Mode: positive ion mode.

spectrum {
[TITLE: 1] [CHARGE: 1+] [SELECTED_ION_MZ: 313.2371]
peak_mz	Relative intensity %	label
109.1015	100	C8H13+
277.2160	92	C18H29O2+ (2 H2O lost)
95.0860	79	C7H11+
121.1014	62
137.0961	58
107.0859	52	C8H11+
123.0442	47	C7H7O2+
123.1170	47	C9H15+
295.2264	44
111.0807	43	C7H11O+
135.1169	42
81.0705	41	C6H9+
123.0806	41
149.1325	39	C11H17+
83.0861	39	C6H11+
97.1016	38	C7H13+
119.0858	34	C9H11+
141.0910	33	C8H13O2+
97.0653	29	C6H9O+
147.1168	28	C11H15+
151.1117	28	C10H15O+
93.0704	26	C7H9+
259.2056	26
133.1012	24
161.1325	24	C12H17+
111.1171	24	C8H15+
125.0962	23	C8H13O+
165.1274	23	C11H17O+
249.2211	23
231.2105	20
175.1481	18
99.0445	18	C5H7O2+
137.1324	18	C10H17+
179.1430	17	C12H19O+
85.0653	16
109.0651	16
}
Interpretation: Level 3: related to FA 18:2, with +O2 (+31.9898 Da). 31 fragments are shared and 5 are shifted. That gives C18H32O4 ([M+H]+). Likely change: two more oxygens. The link is tentative. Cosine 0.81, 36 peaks. RT = 590 s

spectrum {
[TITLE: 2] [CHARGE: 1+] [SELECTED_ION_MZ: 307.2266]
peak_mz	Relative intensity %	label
123.0806	100
109.1015	95	C8H13+
121.1013	82
307.2256	79	C19H31O3+ (precursor)
95.0860	75	C7H11+
107.0859	62	C8H11+
137.0961	52
123.1170	49	C9H15+
109.0651	49	C7H9O+
119.0857	43	C9H11+
133.1012	42
81.0705	41	C6H9+
147.1168	37	C11H15+
135.1168	35
149.1325	33	C11H17+
93.0703	31	C7H9+
151.1117	31	C10H15O+
111.0807	30	C7H11O+
289.2161	30	C19H29O2+ (H2O lost)
179.1066	30
159.1168	27	C12H15+
83.0861	27	C6H11+
125.0962	27	C8H13O+
289.1798	25
173.1324	24	C13H17+
149.0961	23
163.1118	22	C11H15O+
275.1060	22
161.1324	21	C12H17+
97.0652	20	C6H9O+
135.0804	20
111.0443	20
139.0752	20
249.1486	20
145.1011	19	C11H13+
113.0599	19
}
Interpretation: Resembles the [M+H-H2O]+ spectrum of FA 18:3;O2 (m/z 293.2111); the precursor differs by +CH2. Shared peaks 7, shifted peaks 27. Ion formula C19H31O3+. Suggests one more CH2 (methylated form or homolog). The link is tentative. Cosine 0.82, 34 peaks. RT = 591 s

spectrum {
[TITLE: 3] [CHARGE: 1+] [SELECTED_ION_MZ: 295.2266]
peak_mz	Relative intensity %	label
109.1015	100	C8H13+
123.0806	94
95.0860	89	C7H11+
277.2155	87
121.1013	80
107.0859	64	C8H11+
295.2258	60	C18H31O3+ (precursor)
111.0807	57	C7H11O+
137.0961	54
81.0704	48	C6H9+
97.0652	46	C6H9O+
135.1168	45
149.1324	44	C11H17+
123.1169	44	C9H15+
119.0857	37	C9H11+
151.1117	35	C10H15O+
83.0861	34	C6H11+
93.0703	34	C7H9+
99.0445	33
109.0651	30
159.1167	30	C12H15+
97.1016	28	C7H13+
133.1012	28
147.1167	26	C11H15+
123.0443	26
161.1324	24	C12H17+
141.0910	22	C8H13O2+
259.2052	22
177.1273	21	C12H17O+
165.1273	21	C11H17O+
125.0962	21
105.0702	19	C8H9+
111.1171	18
85.0653	17
163.1117	17	C11H15O+
249.1846	17
}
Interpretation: Tentative: FA 18:3;O (C18H30O3, [M+H]+). Only the carbons, unsaturation and extra oxygens of the chain are known. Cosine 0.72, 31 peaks. Co-elutes with scan 1, which gives this ion as a fragment: possibly formed in the source. RT = 592 s

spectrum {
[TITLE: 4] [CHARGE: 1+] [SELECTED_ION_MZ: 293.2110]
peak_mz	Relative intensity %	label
109.1015	100	C8H13+
95.0860	61	C7H11+
121.1013	54
149.1325	51	C11H17+
107.0858	51	C8H11+
123.1170	49	C9H15+
123.0806	47
293.2093	43	C18H29O3+ (precursor)
83.0861	31	C6H11+
81.0705	29	C6H9+
119.0857	27	C9H11+
97.0652	26	C6H9O+
135.1168	24
275.1997	23
111.0443	20	C6H7O2+
133.1012	20
137.0961	19
147.1167	19	C11H15+
125.0962	19	C8H13O+
93.0703	19	C7H9+
111.0807	17	C7H11O+
137.1325	17	C10H17+
139.0754	16	C8H11O2+
159.1168	15	C12H15+
151.1117	15	C10H15O+
151.1480	15	C11H19+
113.0599	14	C6H9O2+
109.0651	14	C7H9O+
85.0653	14	C5H9O+
161.1325	13	C12H17+
155.1066	13	C9H15O2+
163.1480	13	C12H19+
177.1273	12	C12H17O+
251.2004	12	C16H27O2+ (C2H2O lost)
173.1324	12	C13H17+
149.0962	11
}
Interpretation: Composition C18H29O3+; not identified further. RT = 592 s

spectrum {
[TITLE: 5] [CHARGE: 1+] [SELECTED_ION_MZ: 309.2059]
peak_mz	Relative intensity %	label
123.0806	100
121.1013	65
109.1015	51	C8H13+
95.0860	44	C7H11+
251.1640	37	C15H23O3+ (C3H6O lost)
111.0807	33	C7H11O+
163.1116	28	C11H15O+
107.0858	27	C8H11+
123.1169	24	C9H15+
113.0599	22	C6H9O2+
159.1168	21	C12H15+
135.1168	20
119.0857	20	C9H11+
81.0704	20	C6H9+
139.1117	19	C9H15O+
137.0961	19
97.0652	18	C6H9O+
125.0962	18	C8H13O+
147.1167	18	C11H15+
133.1012	17
141.0909	17	C8H13O2+
187.1480	16	C14H19+
93.0703	16	C7H9+
149.1324	16	C11H17+
83.0861	15	C6H11+
109.0651	14	C7H9O+
145.1011	13	C11H13+
291.1948	12
139.0753	12	C8H11O2+
153.0909	12	C9H13O2+
137.1324	12	C10H17+
85.0653	10	C5H9O+
291.2310	10
173.1323	9	C13H17+
175.1480	9	C13H19+
215.1430	8	C15H19O+ (C3H10O3 lost)
}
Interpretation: Composition C18H29O4+; not identified further. RT = 592 s

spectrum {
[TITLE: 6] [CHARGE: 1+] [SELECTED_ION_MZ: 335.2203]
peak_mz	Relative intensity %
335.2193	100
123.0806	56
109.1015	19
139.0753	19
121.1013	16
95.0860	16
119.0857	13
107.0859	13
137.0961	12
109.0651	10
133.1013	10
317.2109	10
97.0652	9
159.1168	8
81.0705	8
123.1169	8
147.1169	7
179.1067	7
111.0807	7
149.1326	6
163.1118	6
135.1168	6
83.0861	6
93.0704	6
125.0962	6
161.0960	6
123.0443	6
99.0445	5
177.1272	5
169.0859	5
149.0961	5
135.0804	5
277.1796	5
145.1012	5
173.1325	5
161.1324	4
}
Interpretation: No annotation. RT = 593 s

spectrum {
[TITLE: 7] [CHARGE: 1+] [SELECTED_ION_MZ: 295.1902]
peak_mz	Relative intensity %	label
109.1014	100	C8H13+
123.0805	92
95.0859	86	C7H11+
121.1012	82
277.2154	71
107.0858	62	C8H11+
137.0960	50
111.0806	47	C7H11O+
123.1168	46	C9H15+
135.1167	46
81.0704	45	C6H9+
149.1324	42	C11H17+
97.0651	42	C6H9O+
119.0856	37	C9H11+
159.1167	35	C12H15+
83.0860	32	C6H11+
109.0650	32	C7H9O+
161.1323	31	C12H17+
99.0444	31	C5H7O2+
151.1116	30	C10H15O+
93.0703	30	C7H9+
133.1011	29
191.1792	23	C14H23+
147.1167	22	C11H15+
97.1015	22	C7H13+
219.1378	22	C14H19O2+ (C3H8O2 lost)
125.0961	21	C8H13O+
177.1273	20	C12H17O+
85.0653	20	C5H9O+
165.1272	20	C11H17O+
163.1479	19	C12H19+
113.0599	18	C6H9O2+
259.2050	17
139.1116	16	C9H15O+
141.0908	16	C8H13O2+
105.0701	16	C8H9+
}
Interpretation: Composition C17H27O4+; not identified further. RT = 593 s

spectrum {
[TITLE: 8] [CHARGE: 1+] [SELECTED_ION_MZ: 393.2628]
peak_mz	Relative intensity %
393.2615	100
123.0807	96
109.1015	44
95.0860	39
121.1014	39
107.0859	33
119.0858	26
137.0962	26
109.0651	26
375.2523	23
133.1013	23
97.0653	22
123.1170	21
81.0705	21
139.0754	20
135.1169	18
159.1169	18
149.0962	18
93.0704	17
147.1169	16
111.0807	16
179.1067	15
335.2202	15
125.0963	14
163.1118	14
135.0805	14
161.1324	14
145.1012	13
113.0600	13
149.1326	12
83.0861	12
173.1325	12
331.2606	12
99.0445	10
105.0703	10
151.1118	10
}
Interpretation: Unassigned. RT = 596 s

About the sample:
Source given for the study: environmental samples
MS platform: Q Exactive
Method: positive mode
Extract: PPL solid-phase extraction
Material: seawater dissolved organic matter
Dataset: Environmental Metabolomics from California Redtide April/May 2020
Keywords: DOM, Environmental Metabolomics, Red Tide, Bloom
